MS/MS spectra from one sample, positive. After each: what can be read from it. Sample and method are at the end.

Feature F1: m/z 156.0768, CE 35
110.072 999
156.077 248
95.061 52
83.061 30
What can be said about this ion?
[M+H]+ of histidine (C6H9N3O2); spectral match. NC(Cc1cnc[nH]1)C(=O)O. (Carboxylic acids and derivatives). Eluted at 7.8 min.
Peaks: 156.077: C6H10N3O2+ (precursor); 110.072: C5H8N3+ histidine immonium; 95.061: C5H7N2+ loss of CH3NO2; 83.061: C4H7N2+ (*Cc1cnc[nH]1)

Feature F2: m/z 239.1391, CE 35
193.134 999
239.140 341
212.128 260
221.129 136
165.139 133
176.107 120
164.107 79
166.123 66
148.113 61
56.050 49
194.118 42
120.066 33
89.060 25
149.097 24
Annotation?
The ion is C12H19N2O3+. Class: Carboxylic acids and derivatives. Eluted at 7.0 min.
Peaks: 239.140: C12H19N2O3+ (precursor); 221.129: C12H17N2O2+ loss of H2O; 212.128: C11H18NO3+ loss of HCN; 194.118: C11H16NO2+ loss of CH3NO; 193.134: C11H17N2O+ loss of CH2O2; 176.107: C11H14NO+ loss of CH5NO2; 166.123: C10H16NO+ loss of C2H3NO2; 165.139: C10H17N2+ loss of C2H2O3; 164.107: C10H14NO+ loss of C2H5NO2; 148.113: C10H14N+ loss of C2H5NO3; 56.050: C3H6N+
Ranked candidates for C12H18N2O3 [M+H]+: O=C(O)C1C2CNCC(C2)C2CCCC(=O)N21: 4%; 2-amino-6-(2-formyl-5-methylpyrrol-1-yl)hexanoic acid, Cc1ccc(C=O)n1CCCCC(N)C(=O)O (in silico): 4%; O=C(O)C1CC2(CN1)CC1(CCCC1)NC2=O: 3%; not listed: 89%

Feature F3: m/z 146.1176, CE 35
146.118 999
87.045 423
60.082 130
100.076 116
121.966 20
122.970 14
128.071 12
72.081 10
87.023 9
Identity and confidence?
The ion is C7H16NO2+. Eluted at 6.2 min.
Peaks: 146.118: C7H16NO2+ (precursor); 100.076: C5H10NO+ loss of C2H6O; 87.045: C4H7O2+ loss of C3H9N; 60.082: C3H10N+ loss of C4H6O2

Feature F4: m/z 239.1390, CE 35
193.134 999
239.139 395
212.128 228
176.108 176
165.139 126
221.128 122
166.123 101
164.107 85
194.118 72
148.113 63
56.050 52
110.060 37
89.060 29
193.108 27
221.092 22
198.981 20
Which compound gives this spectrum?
The ion is C12H19N2O3+. Class: Carboxylic acids and derivatives. Eluted at 6.4 min.
Peaks: 239.139: C12H19N2O3+ (precursor); 221.128: C12H17N2O2+ loss of H2O; 212.128: C11H18NO3+ loss of HCN; 194.118: C11H16NO2+ loss of CH3NO; 193.134: C11H17N2O+ loss of CH2O2; 176.108: C11H14NO+ loss of CH5NO2; 166.123: C10H16NO+ loss of C2H3NO2; 165.139: C10H17N2+ loss of C2H2O3; 164.107: C10H14NO+ loss of C2H5NO2; 148.113: C10H14N+ loss of C2H5NO3; 56.050: C3H6N+
Ranked candidates for C12H18N2O3 [M+H]+: O=C(O)C1C2CNCC(C2)C2CCCC(=O)N21: 4%; 2-amino-6-(2-formyl-5-methylpyrrol-1-yl)hexanoic acid, Cc1ccc(C=O)n1CCCCC(N)C(=O)O (in silico): 4%; O=C(O)C1CC2(CN1)CC1(CCCC1)NC2=O: 3%; not listed: 89%

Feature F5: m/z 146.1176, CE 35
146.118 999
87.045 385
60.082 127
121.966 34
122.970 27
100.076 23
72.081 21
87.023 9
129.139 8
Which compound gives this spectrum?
The ion is C7H16NO2+. Class: Organonitrogen compounds. Eluted at 6.6 min.
Peaks: 146.118: C7H16NO2+ (precursor); 100.076: C5H10NO+ loss of C2H6O; 87.045: C4H7O2+ loss of C3H9N; 72.081: C4H10N+ loss of C3H6O2; 60.082: C3H10N+ loss of C4H6O2

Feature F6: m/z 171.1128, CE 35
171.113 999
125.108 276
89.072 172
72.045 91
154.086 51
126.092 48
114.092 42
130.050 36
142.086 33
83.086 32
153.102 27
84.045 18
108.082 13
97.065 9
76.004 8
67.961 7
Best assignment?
The ion is C8H15N2O2+. Eluted at 8.2 min.
Peaks: 171.113: C8H15N2O2+ (precursor); 154.086: C8H12NO2+ loss of NH3; 153.102: C8H13N2O+ loss of H2O; 142.086: C7H12NO2+ loss of CH3N; 126.092: C7H12NO+ loss of CH3NO; 125.108: C7H13N2+ loss of CH2O2; 114.092: C6H12NO+ loss of C2H3NO; 108.082: C7H10N+ loss of CH5NO2; 89.072: C3H9N2O+ loss of C5H6O; 84.045: C4H6NO+ loss of C4H9NO; 83.086: C6H11+ loss of C2H4N2O2; 72.045: C3H6NO+ loss of C5H9NO

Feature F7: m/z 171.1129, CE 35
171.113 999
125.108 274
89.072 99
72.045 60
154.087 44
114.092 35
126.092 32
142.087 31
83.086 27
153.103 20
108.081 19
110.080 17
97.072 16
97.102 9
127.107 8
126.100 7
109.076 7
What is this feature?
The ion is C8H15N2O2+. Eluted at 5.8 min.
Peaks: 171.113: C8H15N2O2+ (precursor); 154.087: C8H12NO2+ loss of NH3; 153.103: C8H13N2O+ loss of H2O; 142.087: C7H12NO2+ loss of CH3N; 126.092: C7H12NO+ loss of CH3NO; 125.108: C7H13N2+ loss of CH2O2; 114.092: C6H12NO+ loss of C2H3NO; 108.081: C7H10N+ loss of CH5NO2; 89.072: C3H9N2O+ loss of C5H6O; 83.086: C6H11+ loss of C2H4N2O2; 72.045: C3H6NO+ loss of C5H9NO
Ranked candidates for C8H14N2O2 [M+H]+: 1,5-diazecane-2,6-dione, O=C1CCCCNC(=O)CCN1: 10%; not listed: 90%

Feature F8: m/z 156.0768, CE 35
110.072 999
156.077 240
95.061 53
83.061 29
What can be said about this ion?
C6H9N3O2, seen as [M+H]+; assigned to histidine, NC(Cc1c[nH]cn1)C(=O)O. Class: Carboxylic acids and derivatives. Eluted at 7.5 min.
Peaks: 156.077: C6H10N3O2+ (precursor); 110.072: C5H8N3+ histidine immonium; 95.061: C5H7N2+ loss of CH3NO2
Ranked candidates for C6H9N3O2 [M+H]+: histidine, NC(Cc1c[nH]cn1)C(=O)O: 91%; not listed: 9%

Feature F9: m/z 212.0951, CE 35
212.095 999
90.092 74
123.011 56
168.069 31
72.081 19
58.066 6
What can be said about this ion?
The ion is C7H18NO4S+. Class: Organic sulfonic acids and derivatives. Eluted at 6.4 min.
Peaks: 212.095: C7H18NO4S+ (precursor); 168.069: C5H14NO3S+ loss of C2H4O; 123.011: C3H7O3S+ loss of C4H11NO; 90.092: C4H12NO+; 72.081: C4H10N+; 58.066: C3H8N+

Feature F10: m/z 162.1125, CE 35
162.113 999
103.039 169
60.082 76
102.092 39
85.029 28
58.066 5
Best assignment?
The ion is C7H16NO3+. Eluted at 6.5 min.
Peaks: 162.113: C7H16NO3+ (precursor); 103.039: C4H7O3+ loss of C3H9N; 102.092: C5H12NO+ loss of C2H4O2; 85.029: C4H5O2+ loss of C3H11NO; 60.082: C3H10N+

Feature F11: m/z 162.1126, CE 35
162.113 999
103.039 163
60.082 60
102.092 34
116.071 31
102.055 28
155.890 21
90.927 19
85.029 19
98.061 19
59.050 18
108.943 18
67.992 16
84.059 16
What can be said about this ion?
The ion is C7H16NO3+. Eluted at 7.2 min.
Peaks: 162.113: C7H16NO3+ (precursor); 116.071: C5H10NO2+ loss of C2H6O; 103.039: C4H7O3+ loss of C3H9N; 102.092: C5H12NO+ loss of C2H4O2; 102.055: C4H8NO2+ loss of C3H8O; 98.061: C5H8NO+ loss of C2H8O2; 85.029: C4H5O2+ loss of C3H11NO; 60.082: C3H10N+

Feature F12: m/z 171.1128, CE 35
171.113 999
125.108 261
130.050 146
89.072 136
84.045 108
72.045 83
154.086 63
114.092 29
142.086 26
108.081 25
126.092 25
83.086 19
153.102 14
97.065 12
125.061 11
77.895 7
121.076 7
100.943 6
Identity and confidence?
The ion is C8H15N2O2+. Eluted at 7.5 min.
Peaks: 171.113: C8H15N2O2+ (precursor); 154.086: C8H12NO2+ loss of NH3; 153.102: C8H13N2O+ loss of H2O; 142.086: C7H12NO2+ loss of CH3N; 126.092: C7H12NO+ loss of CH3NO; 125.108: C7H13N2+ loss of CH2O2; 125.061: C7H9O2+ loss of CH6N2; 114.092: C6H12NO+ loss of C2H3NO; 108.081: C7H10N+ loss of CH5NO2; 97.065: C6H9O+ loss of C2H6N2O; 89.072: C3H9N2O+ loss of C5H6O; 84.045: C4H6NO+ loss of C4H9NO; 83.086: C6H11+ loss of C2H4N2O2; 72.045: C3H6NO+ loss of C5H9NO
Ranked candidates for C8H14N2O2 [M+H]+: 1,5-diazecane-2,6-dione, O=C1CCCCNC(=O)CCN1: 10%; not listed: 90%

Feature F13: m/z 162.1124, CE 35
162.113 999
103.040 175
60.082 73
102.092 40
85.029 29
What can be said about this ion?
The ion is C7H16NO3+. Eluted at 6.1 min.
Peaks: 162.113: C7H16NO3+ (precursor); 103.040: C4H7O3+ loss of C3H9N; 102.092: C5H12NO+ loss of C2H4O2; 85.029: C4H5O2+ loss of C3H11NO; 60.082: C3H10N+

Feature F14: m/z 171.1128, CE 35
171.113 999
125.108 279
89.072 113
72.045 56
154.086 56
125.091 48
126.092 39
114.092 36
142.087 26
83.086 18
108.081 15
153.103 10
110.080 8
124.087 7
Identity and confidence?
The ion is C8H15N2O2+. Eluted at 6.3 min.
Peaks: 171.113: C8H15N2O2+ (precursor); 154.086: C8H12NO2+ loss of NH3; 142.087: C7H12NO2+ loss of CH3N; 126.092: C7H12NO+ loss of CH3NO; 125.108: C7H13N2+ loss of CH2O2; 114.092: C6H12NO+ loss of C2H3NO; 108.081: C7H10N+ loss of CH5NO2; 89.072: C3H9N2O+ loss of C5H6O; 83.086: C6H11+ loss of C2H4N2O2; 72.045: C3H6NO+ loss of C5H9NO
Ranked candidates for C8H14N2O2 [M+H]+: 1,5-diazecane-2,6-dione, O=C1CCCCNC(=O)CCN1: 10%; not listed: 90%

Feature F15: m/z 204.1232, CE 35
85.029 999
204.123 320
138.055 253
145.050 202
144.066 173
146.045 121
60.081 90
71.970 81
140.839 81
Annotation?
The ion is C9H18NO4+. Eluted at 6.0 min.
Peaks: 204.123: C9H18NO4+ (precursor); 146.045: C5H8NO4+ loss of C4H10; 145.050: C6H9O4+ loss of C3H9N; 144.066: C6H10NO3+ loss of C3H8O; 138.055: C7H8NO2+ loss of C2H10O2; 85.029: C4H5O2+; 60.081: C3H10N+

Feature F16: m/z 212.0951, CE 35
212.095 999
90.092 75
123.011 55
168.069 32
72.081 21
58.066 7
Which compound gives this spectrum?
The ion is C7H18NO4S+. Class: Organic sulfonic acids and derivatives. Eluted at 6.8 min.
Peaks: 212.095: C7H18NO4S+ (precursor); 168.069: C5H14NO3S+ loss of C2H4O; 123.011: C3H7O3S+ loss of C4H11NO; 90.092: C4H12NO+; 72.081: C4H10N+; 58.066: C3H8N+

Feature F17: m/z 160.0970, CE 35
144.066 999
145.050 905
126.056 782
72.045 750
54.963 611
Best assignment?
The ion is C7H14NO3+. Eluted at 5.7 min.
Peaks: 144.066: C6H10NO3+ loss of CH4; 126.056: C6H8NO2+ loss of CH6O; 72.045: C3H6NO+ loss of C4H8O2
Ranked candidates for C7H13NO3 [M+H]+: [1-(1,3-oxazolidin-2-yloxy)cyclopropyl]methanol, OCC1(OC2NCCO2)CC1: 5%; 3-[1-(1-hydroxyethoxy)ethoxy]propanenitrile, CC(O)OC(C)OCCC#N: 3%; methyl 2-(1,3-oxazolidin-2-yl)propanoate, COC(=O)C(C)C1NCCO1: 3%; not listed: 89%

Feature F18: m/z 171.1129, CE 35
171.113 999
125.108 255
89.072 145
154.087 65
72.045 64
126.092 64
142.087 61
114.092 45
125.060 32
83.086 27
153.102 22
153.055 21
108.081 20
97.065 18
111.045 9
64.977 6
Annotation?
The ion is C8H15N2O2+. Eluted at 7.1 min.
Peaks: 171.113: C8H15N2O2+ (precursor); 154.087: C8H12NO2+ loss of NH3; 153.102: C8H13N2O+ loss of H2O; 142.087: C7H12NO2+ loss of CH3N; 126.092: C7H12NO+ loss of CH3NO; 125.108: C7H13N2+ loss of CH2O2; 125.060: C7H9O2+ loss of CH6N2; 114.092: C6H12NO+ loss of C2H3NO; 108.081: C7H10N+ loss of CH5NO2; 97.065: C6H9O+ loss of C2H6N2O; 89.072: C3H9N2O+ loss of C5H6O; 83.086: C6H11+ loss of C2H4N2O2; 72.045: C3H6NO+ loss of C5H9NO
Ranked candidates for C8H14N2O2 [M+H]+: 1,5-diazecane-2,6-dione, O=C1CCCCNC(=O)CCN1: 10%; not listed: 90%

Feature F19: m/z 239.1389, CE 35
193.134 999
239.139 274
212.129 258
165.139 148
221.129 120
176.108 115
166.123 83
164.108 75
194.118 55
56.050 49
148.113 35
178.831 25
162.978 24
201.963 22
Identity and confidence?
The ion is C12H19N2O3+. Class: Carboxylic acids and derivatives. Eluted at 7.7 min.
Peaks: 239.139: C12H19N2O3+ (precursor); 221.129: C12H17N2O2+ loss of H2O; 212.129: C11H18NO3+ loss of HCN; 194.118: C11H16NO2+ loss of CH3NO; 193.134: C11H17N2O+ loss of CH2O2; 176.108: C11H14NO+ loss of CH5NO2; 166.123: C10H16NO+ loss of C2H3NO2; 165.139: C10H17N2+ loss of C2H2O3; 164.108: C10H14NO+ loss of C2H5NO2; 56.050: C3H6N+
Ranked candidates for C12H18N2O3 [M+H]+: O=C(O)C1C2CNCC(C2)C2CCCC(=O)N21: 4%; 2-amino-6-(2-formyl-5-methylpyrrol-1-yl)hexanoic acid, Cc1ccc(C=O)n1CCCCC(N)C(=O)O (in silico): 4%; O=C(O)C1CC2(CN1)CC1(CCCC1)NC2=O: 3%; not listed: 89%

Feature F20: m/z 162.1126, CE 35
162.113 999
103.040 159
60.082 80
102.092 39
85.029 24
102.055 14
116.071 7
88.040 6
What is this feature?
The ion is C7H16NO3+. Eluted at 6.8 min.
Peaks: 162.113: C7H16NO3+ (precursor); 116.071: C5H10NO2+ loss of C2H6O; 103.040: C4H7O3+ loss of C3H9N; 102.092: C5H12NO+ loss of C2H4O2; 102.055: C4H8NO2+ loss of C3H8O; 85.029: C4H5O2+ loss of C3H11NO; 60.082: C3H10N+

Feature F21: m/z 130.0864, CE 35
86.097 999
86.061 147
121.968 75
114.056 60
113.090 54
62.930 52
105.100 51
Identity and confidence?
The ion is C6H12NO2+. Eluted at 5.9 min.
Peaks: 114.056: C5H8NO2+ loss of CH4; 86.097: C5H12N+ loss of CO2; 86.061: C4H8NO+ loss of C2H4O

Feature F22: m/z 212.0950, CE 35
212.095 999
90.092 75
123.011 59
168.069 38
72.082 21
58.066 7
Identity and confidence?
The ion is C7H18NO4S+. Class: Organic sulfonic acids and derivatives. Eluted at 6.0 min.
Peaks: 212.095: C7H18NO4S+ (precursor); 168.069: C5H14NO3S+ loss of C2H4O; 123.011: C3H7O3S+ loss of C4H11NO; 90.092: C4H12NO+; 72.082: C4H10N+; 58.066: C3H8N+

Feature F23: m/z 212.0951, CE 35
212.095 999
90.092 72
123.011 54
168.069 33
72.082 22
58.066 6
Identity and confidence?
The ion is C7H18NO4S+. Class: Organic sulfonic acids and derivatives. Eluted at 7.3 min.
Peaks: 212.095: C7H18NO4S+ (precursor); 168.069: C5H14NO3S+ loss of C2H4O; 123.011: C3H7O3S+ loss of C4H11NO; 90.092: C4H12NO+; 72.082: C4H10N+; 58.066: C3H8N+

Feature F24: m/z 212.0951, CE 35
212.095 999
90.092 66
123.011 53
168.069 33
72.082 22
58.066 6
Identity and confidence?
The ion is C7H18NO4S+. Class: Organic sulfonic acids and derivatives. Eluted at 8.0 min.
Peaks: 212.095: C7H18NO4S+ (precursor); 168.069: C5H14NO3S+ loss of C2H4O; 123.011: C3H7O3S+ loss of C4H11NO; 90.092: C4H12NO+; 72.082: C4H10N+; 58.066: C3H8N+

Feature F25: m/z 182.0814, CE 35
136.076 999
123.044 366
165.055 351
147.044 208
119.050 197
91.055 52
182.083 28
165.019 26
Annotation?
C9H11NO3, seen as [M+H]+. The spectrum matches Tyrosine, NC(Cc1ccc(O)cc1)C(=O)O (MSI level 2). Class: Carboxylic acids and derivatives. Eluted at 6.6 min.
Peaks: 182.083: C9H12NO3+ (precursor); 165.055: C9H9O3+ loss of NH3; 147.044: C9H7O2+ loss of H2O + NH3; 136.076: C8H10NO+ loss of CH2O2; 123.044: C7H7O2+ loss of C2H5NO; 119.050: C8H7O+ loss of CH5NO2; 91.055: C7H7+ loss of C2H5NO3

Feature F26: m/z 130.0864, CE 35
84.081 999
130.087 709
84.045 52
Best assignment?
Ion C6H12NO2+, likely [M+H]+ of C6H11NO2; structure open. Class: Carboxylic acids and derivatives. Eluted at 5.9 min.
Peaks: 130.087: C6H12NO2+ (precursor); 84.081: C5H10N+ loss of CH2O2; 84.045: C4H6NO+ loss of C2H6O
Ranked candidates for C6H11NO2 [M+H]+: Pipecolic acid, O=C(O)C1CCCCN1: 31%; not listed: 69%

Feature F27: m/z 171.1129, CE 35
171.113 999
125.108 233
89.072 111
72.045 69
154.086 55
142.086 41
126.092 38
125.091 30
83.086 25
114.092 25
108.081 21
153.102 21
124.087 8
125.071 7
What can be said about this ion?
The ion is C8H15N2O2+. Eluted at 6.7 min.
Peaks: 171.113: C8H15N2O2+ (precursor); 154.086: C8H12NO2+ loss of NH3; 153.102: C8H13N2O+ loss of H2O; 142.086: C7H12NO2+ loss of CH3N; 126.092: C7H12NO+ loss of CH3NO; 125.108: C7H13N2+ loss of CH2O2; 114.092: C6H12NO+ loss of C2H3NO; 108.081: C7H10N+ loss of CH5NO2; 89.072: C3H9N2O+ loss of C5H6O; 83.086: C6H11+ loss of C2H4N2O2; 72.045: C3H6NO+ loss of C5H9NO
Ranked candidates for C8H14N2O2 [M+H]+: 1,5-diazecane-2,6-dione, O=C1CCCCNC(=O)CCN1: 10%; not listed: 90%

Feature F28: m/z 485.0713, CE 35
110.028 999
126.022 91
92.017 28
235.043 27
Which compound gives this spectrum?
Unknown. Eluted at 7.6 min.

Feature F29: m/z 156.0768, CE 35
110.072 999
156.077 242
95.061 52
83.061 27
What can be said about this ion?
C6H9N3O2, seen as [M+H]+; assigned to histidine, NC(Cc1c[nH]cn1)C(=O)O. Class: Carboxylic acids and derivatives. Eluted at 8.2 min.
Peaks: 156.077: C6H10N3O2+ (precursor); 110.072: C5H8N3+ histidine immonium; 95.061: C5H7N2+ loss of CH3NO2
Ranked candidates for C6H9N3O2 [M+H]+: histidine, NC(Cc1c[nH]cn1)C(=O)O: 91%; not listed: 9%

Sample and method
Species: Mus musculus
Acquired on: Thermo Q Exactive Orbitrap
Preparation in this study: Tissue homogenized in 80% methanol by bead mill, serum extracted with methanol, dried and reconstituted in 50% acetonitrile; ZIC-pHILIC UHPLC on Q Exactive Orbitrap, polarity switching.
Sample: material: fetal heart; health: diabetic pregnancy (hyperglycemic); time: embryonic day 10; genotype: Akita diabetic dam; treatment: 13C-glucose infusion of dam for 3 hours
Dataset: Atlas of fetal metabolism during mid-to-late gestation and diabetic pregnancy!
